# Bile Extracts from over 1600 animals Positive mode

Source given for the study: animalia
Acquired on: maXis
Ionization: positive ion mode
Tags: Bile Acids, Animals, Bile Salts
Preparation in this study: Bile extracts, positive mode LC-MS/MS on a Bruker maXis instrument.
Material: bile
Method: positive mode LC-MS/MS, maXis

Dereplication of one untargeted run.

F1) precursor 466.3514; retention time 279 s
145.1000=232 = C11H13+
159.1169=291 = C12H15+
199.1484=182 = C15H19+
201.1624=182 = C15H21+
211.1483=233 = C16H19+
213.1627=368 = C16H21+
215.1782=278 = C16H23+
225.1627=181 = C17H21+
227.1762=274 = C17H23+
253.1935=999 = C19H25+
254.1976=181
281.2272=207
321.2575=574 = C24H33+
339.2654=261 = C24H35O+
377.2806=192
394.3088=347 = C27H40NO+
395.2959=306 = C27H39O2+
412.3205=533 = C27H42NO2+
Interpretation: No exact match. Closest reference: Varanic acid, CC(CCC(O)C(C)C(=O)O)C1CCC2C3C(O)CC4CC(O)CCC4(C)C3CC(O)C12C ([M+H]+ 467.3367), shifted by -0.9840 (+HN -O). (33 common, 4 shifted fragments) So [M+H]+ of C27H47NO5. Probably O replaced by NH (such as acid to amide); the site is not known. The scaffold is a hypothesis.

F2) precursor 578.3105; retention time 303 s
148.0031=726
255.2057=38
258.0384=90
321.2556=95
349.2891=73
417.2733=141
418.2775=51
435.2882=42
504.3072=46
522.3209=66
524.2811=202
525.2817=86
526.2872=36
542.2899=999
543.2948=374
544.2966=164
560.2996=126 = C29H47NNaO6S+
561.3124=49
Interpretation: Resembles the [M+Na]+ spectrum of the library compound (CC(CCC(O)C(C)C(=O)NCCS(=O)(=O)O)C1CCC2C3C(O)CC4CC(O)CCC4(C)C3CC(O)C12C, m/z 596.3228); the precursor differs by -H2O. 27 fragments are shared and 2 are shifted. Ion formula C29H49NNaO7S+. The scaffold is a hypothesis.

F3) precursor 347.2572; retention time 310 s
105.0705=208 = C8H9+
107.0822=175
119.0831=148 = C9H11+
121.1001=112 = C9H13+
133.1003=125 = C10H13+
135.1155=215 = C10H15+
145.0984=265 = C11H13+
147.1158=411 = C11H15+
149.1322=238 = C11H17+
159.1141=179 = C12H15+
161.1321=447 = C12H17+
163.1496=181
173.1308=379 = C13H17+
253.1962=116 = C19H25+
255.2095=999 = C19H27+
256.2131=250
283.2418=222 = C21H31+
329.2446=376 = C22H33O2+
Interpretation: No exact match. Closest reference: a known compound, CC(C=CC(=O)O)C1CCC2C3CCC4CC(O)CCC4(C)C3CC(O)C12C ([M+H-H2O]+ 373.2737), shifted by -26.0157 (-C2H2). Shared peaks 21, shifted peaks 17. That gives C22H35O3+. The formula is firmer than the structure.

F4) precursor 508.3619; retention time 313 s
147.1145=589 = C11H15+
149.1322=564 = C11H17+
161.1318=746 = C12H17+
186.0741=774
187.1488=588 = C14H19+
199.1480=481 = C15H19+
201.1646=822 = C15H21+
213.1635=566 = C16H21+
215.1790=707 = C16H23+
241.1965=546
255.2086=962 = C19H27+
283.2421=581 = C21H31+
323.2740=996
351.3073=617
379.2991=866
454.3294=999 = C29H44NO3+
455.3343=517 = C26H47O6+
472.3436=724 = C29H46NO4+
Interpretation: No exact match. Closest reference: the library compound, CC(CCC(O)C(C)C(=O)O)C1CCC2C3C(O)CC4CC(O)CCC4(C)C3CCC12C ([M+H]+ 451.3418), shifted by +57.0215 (+C2H3NO). 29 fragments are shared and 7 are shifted. So [M+H]+ of C29H49NO6. The formula is firmer than the structure.

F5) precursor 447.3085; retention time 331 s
109.1002=268 = C8H13+
119.0797=245
133.0998=232 = C10H13+
135.1144=287 = C10H15+
145.0961=225
147.1162=327 = C11H15+
149.1320=368 = C11H17+
159.1159=283 = C12H15+
161.1303=420 = C12H17+
163.1488=232 = C12H19+
173.1320=275 = C13H17+
175.1485=335 = C13H19+
187.1465=357 = C14H19+
201.1599=419
215.1787=469 = C16H23+
303.1915=259 = C19H27O3+
411.2878=999 = C27H39O3+
412.2857=228
Interpretation: Level 3: related to the [M+H-H2O]+ ion of a known compound, CC(CCC(=O)O)C1CCC2C3C(O)C(C)C4CC(O)CCC4(C)C3CC(O)C12C, with +C2H2O (+42.0106 Da). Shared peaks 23, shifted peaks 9. Ion formula C27H43O5+. Treat the relationship as a lead only.

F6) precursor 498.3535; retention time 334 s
97.0992=32
104.1053=867 = C5H14NO+
105.1113=35
124.9980=320 = C2H6O4P+
147.1155=41 = C11H15+
149.1313=37
159.1202=29
175.1495=36
181.0270=61
184.0255=47
184.0718=999 = C5H15NO4P+
185.0736=51
185.1347=29
187.1408=37
213.1634=34
253.1953=31
326.3066=37
498.3527=266 = C24H53NO7P+ precursor
Interpretation: Ion formula C24H53NO7P+; adduct and structure open. Likely class: Glycerophospholipids.

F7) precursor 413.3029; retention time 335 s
107.0849=447 = C8H11+
119.0832=462 = C9H11+
133.1006=391 = C10H13+
135.1146=497 = C10H15+
145.1010=880 = C11H13+
147.1154=903 = C11H15+
159.1174=647 = C12H15+
161.1306=581 = C12H17+
173.1340=658
175.1462=527 = C13H19+
185.1296=405 = C14H17+
187.1471=505 = C14H19+
201.1619=675 = C15H21+
215.1780=817 = C16H23+
255.2063=593 = C19H27+
283.2445=477
395.2933=471 = C27H39O2+
413.3029=999 = C27H41O3+ precursor
Interpretation: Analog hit: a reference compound | CC(CCC(O)C(C)C(=O)O)C1CCC2C3C(O)CC4CC(O)CCC4(C)C3CCC12C | [M+H-2H2O]+ | delta -2.0157 | -H2. (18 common, 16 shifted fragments) That gives C27H41O3+. The formula is firmer than the structure.

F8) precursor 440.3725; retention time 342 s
135.1162=102 = C10H15+
159.1145=95 = C12H15+
161.1315=104 = C12H17+
187.1472=133 = C14H19+
189.1648=102
201.1630=136 = C15H21+
213.1638=201 = C16H21+
215.1770=228 = C16H23+
227.1765=146 = C17H23+
241.1936=186 = C18H25+
253.1931=291
255.2083=114
281.2261=189
351.3007=630 = C26H39+
352.3042=187
369.3127=999 = C26H41O+
370.3155=319
387.3227=112 = C26H43O2+
Interpretation: Likely formula C26H46O4 ([M+NH4]+, ion C26H50NO4+). Likely class: Steroids and steroid derivatives.

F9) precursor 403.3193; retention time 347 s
145.1003=644 = C11H13+
147.1156=522 = C11H15+
157.0995=346 = C12H13+
159.1140=463
161.1307=424 = C12H17+
171.1162=350 = C13H15+
185.1314=614 = C14H17+
187.1482=776 = C14H19+
197.1332=416 = C15H17+
199.1450=422 = C15H19+
201.1643=393 = C15H21+
213.1624=752 = C16H21+
227.1764=368 = C17H23+
239.1760=600
241.1941=521 = C18H25+
295.2362=481
349.2864=520 = C26H37+
367.2990=999 = C26H39O+
Interpretation: Ion formula C26H43O3+; adduct and structure open. Likely class: Steroids and steroid derivatives.

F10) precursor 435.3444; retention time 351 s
125.0955=250 = C8H13O+
147.1133=287
159.1160=334 = C12H15+
173.1326=324 = C13H17+
175.1473=314 = C13H19+
187.1460=251 = C14H19+
199.1462=318 = C15H19+
201.1602=289
213.1613=424 = C16H21+
215.1777=272 = C16H23+
227.1794=266 = C17H23+
253.1925=695
255.2073=224
281.2260=852
283.2413=410
367.2944=233 = C26H39O+
381.3108=999 = C27H41O+
382.3212=225
Interpretation: Ion formula C27H47O4+; adduct and structure open. Likely class: Steroids and steroid derivatives.

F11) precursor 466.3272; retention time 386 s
133.0986=36
155.0105=43
159.1179=22
199.1422=20
201.1604=23
292.2990=29
294.3130=999 = C20H40N+
295.3155=249
296.3209=21
310.3074=25
312.3257=246 = C20H42NO+
313.3249=35
392.2933=62 = C20H43NO4P+
448.3022=24
466.3290=45 = C23H49NO6P+ precursor
Interpretation: Ion formula C23H49NO6P+; adduct and structure open. Likely class: Glycerophospholipids.

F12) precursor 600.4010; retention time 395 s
104.1074=357 = C5H14NO+
140.0647=183
161.1334=200
164.9193=95
184.0725=999
199.0217=747
226.0068=103
231.2117=105 = C17H27+
368.3225=104
368.3487=116 = C23H46NO2+
369.3387=105
425.2621=116 = C20H42O7P+
425.3366=653
426.3125=143 = C24H45NO3P+
426.3420=184
443.3488=887 = C29H47O3+
444.3447=232 = C28H46NO3+
473.2963=151 = C25H46O6P+
Interpretation: Level 3: LPC 24:4 | C32H58NO7P | [M+H]+. Double-bond position and branching are not determined.

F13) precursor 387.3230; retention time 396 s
133.1008=349 = C10H13+
135.1171=434 = C10H15+
145.1010=303 = C11H13+
147.1144=797 = C11H15+
149.1303=407 = C11H17+
159.1160=695 = C12H15+
161.1309=552 = C12H17+
163.1452=347
175.1482=493 = C13H19+
187.1471=740 = C14H19+
189.1636=477 = C14H21+
201.1653=595
215.1781=891 = C16H23+
229.1927=365 = C17H25+
241.1957=410 = C18H25+
255.2108=566 = C19H27+
351.3004=999 = C26H39+
369.3127=554 = C26H41O+
Interpretation: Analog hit: a known compound | CC(CCC(O)C(C)C(=O)O)C1CCC2C3C(O)CC4CC(O)CCC4(C)C3CCC12C | [M+H-H2O]+ | delta -46.0055 | -CH2O2. 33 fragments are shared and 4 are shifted. That gives C26H43O2+. The formula is firmer than the structure.

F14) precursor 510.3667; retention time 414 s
109.0988=232 = C8H13+
121.0996=152 = C9H13+
133.1007=157 = C10H13+
135.1145=402 = C10H15+
142.0243=876 = C2H9NO4P+
147.1152=633 = C11H15+
149.1315=265 = C11H17+
161.1312=582 = C12H17+
175.1453=356 = C13H19+
184.0711=135 = C5H15NO4P+
201.1633=150 = C15H21+
203.1758=145 = C15H23+
215.1791=247 = C16H23+
217.1919=141 = C16H25+
233.2252=119 = C17H29+
243.2095=175 = C18H27+
369.3490=999 = C27H45+
370.3526=333
Interpretation: Ion formula C29H53NO4P+; adduct and structure open.

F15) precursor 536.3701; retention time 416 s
111.1161=73 = C8H15+
120.9595=113
124.9996=71 = C2H6O4P+
142.0164=92
162.0123=71
178.0132=68
184.0785=106
198.0512=90 = C5H13NO5P+
210.0477=78
216.0642=100
263.0843=68
263.1038=78
321.3138=94 = C22H41O+
364.3549=150 = C24H46NO+
395.2619=69
395.3502=999 = C25H47O3+
396.3524=263
397.3242=73
Interpretation: Ion formula C27H55NO7P+; adduct and structure open. Likely class: Glycerophospholipids.

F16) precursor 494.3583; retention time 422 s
98.9816=36
155.0074=70
322.2507=23
322.3437=999 = C22H44N+
323.3483=258
324.3526=77
340.3586=196 = C22H46NO+
341.3575=54
420.3245=67
476.3482=32 = C25H51NO5P+
494.3559=64 = C25H53NO6P+ precursor
Interpretation: [M+H]+ of LPE O-20:1, C25H52NO6P; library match, given at the level the spectrum supports.

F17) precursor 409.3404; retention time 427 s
135.1206=103
137.1071=91 = C8H13N2+
184.0748=118
199.1009=218
290.2809=82 = C20H36N+
319.3120=354 = C21H39N2+
320.3001=103
331.3109=683 = C22H39N2+
332.3148=129
345.3162=226
347.2602=80
347.3080=185
361.3048=100
373.3173=999 = C24H41N2O+
374.3266=393
391.3288=672 = C24H43N2O2+
392.3362=261
409.3375=932 = C24H45N2O3+ precursor
Interpretation: Tentative composition C24H45N2O3+.

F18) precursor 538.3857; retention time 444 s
98.9812=39
111.1073=21
142.9407=40
155.0088=67 = C3H8O5P+
173.0177=46
198.0496=42 = C5H13NO5P+
200.9538=28
216.0635=28
323.3325=26
366.3216=35
366.3727=222 = C24H48NO+
367.3704=78
397.2607=36
397.3651=999 = C25H49O3+
398.3714=257
399.3777=33
Interpretation: [M+H]+ of LPE 22:0, C27H56NO7P (rule-based lipid annotation). The spectrum gives chain length, not branching or attachment site.

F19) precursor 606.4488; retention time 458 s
97.0966=34
104.1066=141 = C5H14NO+
170.0189=40 = C3H9NO5P+
184.0219=59
184.0727=999
185.0764=74
207.9988=82 = C5H7NO6P+
238.2578=39
256.1996=35
258.1087=67
266.2744=36
292.1558=38
327.1848=92
327.2266=186
328.2268=49 = C21H30NO2+
334.2485=52 = C17H37NO3P+
544.3551=42
606.4468=73 = C32H65NO7P+ precursor
Interpretation: LPC 24:1, C32H64NO7P, [M+H]+; lysophosphatidylcholine by its class-specific fragments.

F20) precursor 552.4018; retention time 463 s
185.9975=58
198.0446=64
223.0470=60
225.0452=117
226.0468=70
265.2534=57 = C18H33O+
285.0113=78
299.0624=146
355.0459=77
355.0683=136
365.2751=57
380.3416=84
380.3647=90
380.3957=150
381.4023=95 = C26H53O+
411.3811=999 = C26H51O3+
412.3818=314
413.3921=82
Interpretation: LPE 23:0, C28H58NO7P, [M+H]+; lysophosphatidylethanolamine by its class-specific fragments. The spectrum gives chain length, not branching or attachment site.

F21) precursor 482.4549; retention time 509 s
200.2001=21
208.2048=146 = C14H26N+
236.2353=51 = C16H30N+
252.2652=108 = C17H34N+
264.2665=999 = C18H34N+
265.2714=203
266.2730=20
282.2745=153 = C18H36NO+
283.2715=28
Interpretation: Head-group and chain ions give ceramide: Cer 18:1;O2/12:0, C30H59NO3, [M+H]+. Double-bond positions are not determined.

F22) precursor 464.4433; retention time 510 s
196.2045=38
200.2030=43
208.2052=317 = C14H26N+
209.1903=24
209.2112=21
226.2166=50 = C14H28NO+
236.2334=27
252.2645=137 = C17H34N+
264.2661=999 = C18H34N+
265.2711=197
266.2747=24
282.2763=145 = C18H36NO+
283.2691=24
Interpretation: ceramide; Cer 30:1;O2; C30H59NO3; [M+H-H2O]+. Only the total of carbons and double bonds is known.

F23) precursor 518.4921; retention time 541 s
250.2469=92
262.2528=999 = C18H32N+
263.2579=210
264.2766=21
280.2141=28
280.2626=180 = C18H34NO+
281.2210=25
282.2817=21
518.4918=21 = C34H64NO2+ precursor
Interpretation: Likely formula C34H65NO3 ([M+H-H2O]+, ion C34H64NO2+).

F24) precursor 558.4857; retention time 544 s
109.0982=48
158.9336=49
158.9621=83
226.9543=58
252.2660=67 = C17H34N+
256.2577=70
262.2520=56 = C18H32N+
264.2671=249
265.2718=171
282.2788=293 = C18H36NO+
283.2828=47
300.2906=84 = C18H38NO2+
301.2932=50
318.2975=102 = C18H40NO3+
520.5204=59
521.5092=69
538.5207=84
558.4826=999 = C34H65NNaO3+ precursor
Interpretation: [M+Na]+ of Cer 34:2;O2, C34H65NO3. This ion alone may not settle the call.

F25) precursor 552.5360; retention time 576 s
135.1173=20
208.2037=40 = C14H26N+
222.2168=36
236.2367=82 = C16H30N+
237.2326=27
238.2497=104 = C16H32N+
250.2519=999 = C17H32N+
251.2561=132
252.2722=32
254.2503=23
264.2657=242 = C18H34N+
265.2698=81
268.2622=153 = C17H34NO+
269.2616=24
278.2903=31
282.2725=24
283.2830=29
550.6237=188
Interpretation: Likely formula C35H69NO3 ([M+H]+, ion C35H70NO3+).

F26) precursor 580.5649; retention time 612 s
158.9648=26
196.1656=22
236.2386=36
238.2309=24
250.2506=142 = C17H32N+
251.2554=39
252.2667=118 = C17H34N+
253.2548=23
264.2667=999 = C18H34N+
265.2723=160
266.2793=22
282.2737=156
283.2797=40
298.3033=35
563.5782=23
Interpretation: Head-group and chain ions give ceramide: Cer 18:1;O2/19:0, C37H73NO3, [M+H]+.

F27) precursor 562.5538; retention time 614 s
149.1334=65
158.9636=63
236.2283=70
250.2450=103
252.2593=166
264.2681=999 = C18H34N+
265.2677=162
282.2773=161 = C18H36NO+
298.2968=55
559.5102=176
560.4750=64
560.5270=87
Interpretation: [M+H-H2O]+ of Cer 18:1;O2/19:0, C37H73NO3 (rule-based lipid annotation).
